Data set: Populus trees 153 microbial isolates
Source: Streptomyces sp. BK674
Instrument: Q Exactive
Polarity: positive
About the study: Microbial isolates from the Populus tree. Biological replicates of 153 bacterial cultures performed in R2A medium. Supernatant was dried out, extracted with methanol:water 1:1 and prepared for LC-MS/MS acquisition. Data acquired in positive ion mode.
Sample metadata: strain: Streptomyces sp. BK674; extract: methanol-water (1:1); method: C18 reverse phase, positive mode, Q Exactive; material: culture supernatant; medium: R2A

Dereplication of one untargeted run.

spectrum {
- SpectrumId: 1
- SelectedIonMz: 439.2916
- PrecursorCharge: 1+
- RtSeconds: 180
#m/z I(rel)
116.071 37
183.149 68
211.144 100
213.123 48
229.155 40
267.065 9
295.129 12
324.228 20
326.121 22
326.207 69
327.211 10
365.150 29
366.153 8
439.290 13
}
Ion C22H39N4O5+, likely [M+H]+ of C22H38N4O5; structure open. Class: Polypeptides.
Candidates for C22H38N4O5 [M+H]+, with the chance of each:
CC(C)CC(N)C(=O)N1CCCC1C(=O)N1CCCC1C(=O)NC(CC(C)C)C(=O)O 0.09
CCC(C)C(N)C(=O)N1CCCC1C(=O)N1CCCC1C(=O)NC(CC(C)C)C(=O)O (in silico) 0.07
CCC(C)C(NC(=O)C1CCCN1C(=O)C1CCCN1C(=O)C(N)CC(C)C)C(=O)O (in silico) 0.04
CCC(C)C(N)C(=O)N1CCCC1C(=O)N1CCCC1C(=O)NC(C(=O)O)C(C)CC (in silico) 0.04
not listed 0.76

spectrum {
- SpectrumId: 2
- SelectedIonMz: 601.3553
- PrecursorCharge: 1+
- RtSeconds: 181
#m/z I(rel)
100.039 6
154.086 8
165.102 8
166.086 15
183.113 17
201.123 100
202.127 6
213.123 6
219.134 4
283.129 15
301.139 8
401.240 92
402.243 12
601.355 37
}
Main product ions: 401.240 C18H33N4O6+, 283.129 C13H19N2O5+, 201.123 C9H17N2O3+, 183.113 C9H15N2O2+. deferrioxamine E, C27H48N6O9, [M+H]+, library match (level 2). SMILES O=C1CCC(=O)N(O)CCCCCNC(=O)CCC(=O)N(O)CCCCCNC(=O)CCC(=O)N(O)CCCCCN1 Regioisomers cannot be ruled out by MS2.

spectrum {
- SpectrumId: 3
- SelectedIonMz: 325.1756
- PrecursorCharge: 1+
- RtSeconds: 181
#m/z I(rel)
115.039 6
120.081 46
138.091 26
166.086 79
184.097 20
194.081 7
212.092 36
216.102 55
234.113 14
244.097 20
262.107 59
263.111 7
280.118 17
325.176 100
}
Composition C16H25N2O5+; not identified further.

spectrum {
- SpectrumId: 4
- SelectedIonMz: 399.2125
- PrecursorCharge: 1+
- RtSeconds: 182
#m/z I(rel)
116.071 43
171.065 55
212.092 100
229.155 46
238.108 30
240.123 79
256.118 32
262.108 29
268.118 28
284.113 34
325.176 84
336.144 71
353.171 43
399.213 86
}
Fragment formulas: 325.176 C16H25N2O5+, 212.092 C10H14NO4+. Tentative composition C19H31N2O7+.

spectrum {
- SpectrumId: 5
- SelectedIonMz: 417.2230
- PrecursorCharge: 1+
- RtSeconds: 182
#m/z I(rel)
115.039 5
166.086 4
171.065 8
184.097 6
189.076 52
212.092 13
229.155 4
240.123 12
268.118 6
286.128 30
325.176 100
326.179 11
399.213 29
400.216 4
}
Ion C19H33N2O8+, likely [M+H]+ of C19H32N2O8; structure open. Class: Carboxylic acids and derivatives.

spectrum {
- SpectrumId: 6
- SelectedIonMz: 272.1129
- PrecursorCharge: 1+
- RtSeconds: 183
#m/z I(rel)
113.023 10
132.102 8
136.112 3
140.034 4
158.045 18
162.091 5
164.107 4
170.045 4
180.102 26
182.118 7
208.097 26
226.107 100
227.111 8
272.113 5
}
Composition C12H18NO6+; not identified further.

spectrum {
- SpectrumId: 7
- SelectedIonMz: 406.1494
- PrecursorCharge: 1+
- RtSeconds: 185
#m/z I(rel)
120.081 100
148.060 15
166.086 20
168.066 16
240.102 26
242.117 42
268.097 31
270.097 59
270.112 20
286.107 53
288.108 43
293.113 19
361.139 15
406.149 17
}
Composition C20H24NO8+; not identified further.

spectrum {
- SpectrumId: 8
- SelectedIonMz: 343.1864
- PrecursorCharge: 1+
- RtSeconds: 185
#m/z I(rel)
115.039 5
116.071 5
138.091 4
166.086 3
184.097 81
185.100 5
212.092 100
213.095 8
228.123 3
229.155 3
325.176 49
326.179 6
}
Ion C16H27N2O6+, likely [M+H]+ of C16H26N2O6; structure open.
Candidates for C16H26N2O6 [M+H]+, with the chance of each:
CCC(C)C(NC(=O)C1CCCN1C(=O)CCCC(=O)O)C(=O)O (in silico) 0.07
CC(C)CC(NC(=O)C1CCCN1C(=O)CCCC(=O)O)C(=O)O (in silico) 0.05
not listed 0.88
